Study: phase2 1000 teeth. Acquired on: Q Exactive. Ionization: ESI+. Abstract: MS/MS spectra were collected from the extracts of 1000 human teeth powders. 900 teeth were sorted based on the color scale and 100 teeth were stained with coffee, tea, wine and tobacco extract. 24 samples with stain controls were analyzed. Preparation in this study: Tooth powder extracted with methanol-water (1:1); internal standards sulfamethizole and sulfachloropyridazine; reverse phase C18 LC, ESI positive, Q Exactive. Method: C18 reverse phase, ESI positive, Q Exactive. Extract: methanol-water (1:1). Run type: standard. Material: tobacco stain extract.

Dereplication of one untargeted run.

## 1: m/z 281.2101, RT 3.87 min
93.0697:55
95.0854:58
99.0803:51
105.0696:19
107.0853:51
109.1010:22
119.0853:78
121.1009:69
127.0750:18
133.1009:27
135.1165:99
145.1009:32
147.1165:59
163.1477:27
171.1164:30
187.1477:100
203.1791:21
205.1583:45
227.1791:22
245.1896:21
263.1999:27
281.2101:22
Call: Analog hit: ilicic acid | C=C(C(=O)O)C1CCC2(C)CCCC(C)(O)C2C1 | [M+H]+ | delta +28.0313 | +C2H4. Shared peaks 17, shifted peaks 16. Formula C17H28O3, [M+H]+. The link is tentative.
Peak assignments: m/z 93.0697 C7H9+ (loss of C10H20O3) | m/z 95.0854 C7H11+ (loss of C10H18O3) | m/z 99.0803 C6H11O+ (loss of C11H18O2) | m/z 105.0696 C8H9+ (loss of C9H20O3) | m/z 107.0853 C8H11+ (loss of C9H18O3) | m/z 109.1010 C8H13+ (loss of C9H16O3) | m/z 119.0853 C9H11+ (loss of C8H18O3) | m/z 121.1009 C9H13+ (loss of C8H16O3) | m/z 133.1009 C10H13+ (loss of C7H16O3) | m/z 135.1165 C10H15+ (loss of C7H14O3) | m/z 145.1009 C11H13+ (loss of C6H16O3) | m/z 147.1165 C11H15+ (loss of C6H14O3) | m/z 163.1477 C12H19+ (loss of C5H10O3) | m/z 187.1477 C14H19+ (loss of C3H10O3) | m/z 203.1791 C15H23+ (loss of C2H6O3) | m/z 205.1583 C14H21O+ (loss of C3H8O2) | m/z 227.1791 C17H23+ (loss of 3 H2O) | m/z 245.1896 C17H25O+ (loss of 2 H2O) | m/z 263.1999 C17H27O2+ (loss of H2O) | m/z 281.2101 precursor

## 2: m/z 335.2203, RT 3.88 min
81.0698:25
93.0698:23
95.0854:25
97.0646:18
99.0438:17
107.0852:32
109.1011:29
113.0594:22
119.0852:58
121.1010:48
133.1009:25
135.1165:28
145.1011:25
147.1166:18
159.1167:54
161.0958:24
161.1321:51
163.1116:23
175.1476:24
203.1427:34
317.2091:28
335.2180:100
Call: No confident match or formula.

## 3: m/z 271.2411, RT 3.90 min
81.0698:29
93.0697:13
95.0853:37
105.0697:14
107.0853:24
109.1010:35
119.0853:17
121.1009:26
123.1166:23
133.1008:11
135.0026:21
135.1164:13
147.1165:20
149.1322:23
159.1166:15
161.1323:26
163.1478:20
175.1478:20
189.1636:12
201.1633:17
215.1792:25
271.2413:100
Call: Composition C20H31+; not identified further.
Peak assignments: m/z 81.0698 C6H9+ (loss of C14H22) | m/z 93.0697 C7H9+ (loss of C13H22) | m/z 95.0853 C7H11+ (loss of C13H20) | m/z 105.0697 C8H9+ (loss of C12H22) | m/z 107.0853 C8H11+ (loss of C12H20) | m/z 109.1010 C8H13+ (loss of C12H18) | m/z 119.0853 C9H11+ (loss of C11H20) | m/z 121.1009 C9H13+ (loss of C11H18) | m/z 123.1166 C9H15+ (loss of C11H16) | m/z 133.1008 C10H13+ (loss of C10H18) | m/z 135.1164 C10H15+ (loss of C10H16) | m/z 147.1165 C11H15+ (loss of C9H16) | m/z 149.1322 C11H17+ (loss of C9H14) | m/z 159.1166 C12H15+ (loss of C8H16) | m/z 161.1323 C12H17+ (loss of C8H14) | m/z 163.1478 C12H19+ (loss of C8H12) | m/z 175.1478 C13H19+ (loss of C7H12) | m/z 189.1636 C14H21+ (loss of C6H10) | m/z 201.1633 C15H21+ (loss of C5H10) | m/z 215.1792 C16H23+ (loss of C4H8) | m/z 271.2413 precursor

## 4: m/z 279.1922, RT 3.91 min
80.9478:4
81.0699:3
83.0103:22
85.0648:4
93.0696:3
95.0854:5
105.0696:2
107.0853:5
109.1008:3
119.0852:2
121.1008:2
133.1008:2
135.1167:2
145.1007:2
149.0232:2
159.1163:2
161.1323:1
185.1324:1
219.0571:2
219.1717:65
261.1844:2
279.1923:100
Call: Likely formula C15H28O3 ([M+Na]+, ion C15H28NaO3+).
Peak assignments: m/z 81.0699 C6H9+ (loss of C9H19NaO3) | m/z 83.0103 C2H4NaO2+ (loss of C13H24O) | m/z 85.0648 C5H9O+ (loss of C10H19NaO2) | m/z 93.0696 C7H9+ (loss of C8H19NaO3) | m/z 95.0854 C7H11+ (loss of C8H17NaO3) | m/z 107.0853 C8H11+ (loss of C7H17NaO3) | m/z 109.1008 C8H13+ (loss of C7H15NaO3) | m/z 219.1717 C13H24NaO+ (loss of C2H4O2) | m/z 279.1923 precursor

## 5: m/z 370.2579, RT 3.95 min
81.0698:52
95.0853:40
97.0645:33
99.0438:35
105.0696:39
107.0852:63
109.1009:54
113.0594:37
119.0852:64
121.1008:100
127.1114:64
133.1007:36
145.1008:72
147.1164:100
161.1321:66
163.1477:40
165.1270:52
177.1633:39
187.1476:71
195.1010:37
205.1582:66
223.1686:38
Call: Composition C20H36NO5+; not identified further.
Peak assignments: m/z 81.0698 C6H9+ | m/z 95.0853 C7H11+ | m/z 97.0645 C6H9O+ | m/z 99.0438 C5H7O2+ | m/z 105.0696 C8H9+ | m/z 107.0852 C8H11+ | m/z 109.1009 C8H13+ | m/z 113.0594 C6H9O2+ | m/z 119.0852 C9H11+ | m/z 121.1008 C9H13+ | m/z 127.1114 C8H15O+ | m/z 133.1007 C10H13+ | m/z 145.1008 C11H13+ | m/z 147.1164 C11H15+ | m/z 161.1321 C12H17+ | m/z 163.1477 C12H19+ | m/z 165.1270 C11H17O+ | m/z 177.1633 C13H21+ (loss of C7H15NO5) | m/z 187.1476 C14H19+ (loss of C6H17NO5) | m/z 195.1010 C11H15O3+ (loss of C9H21NO2) | m/z 205.1582 C14H21O+ (loss of C6H15NO4) | m/z 223.1686 C14H23O2+ (loss of C6H13NO3)
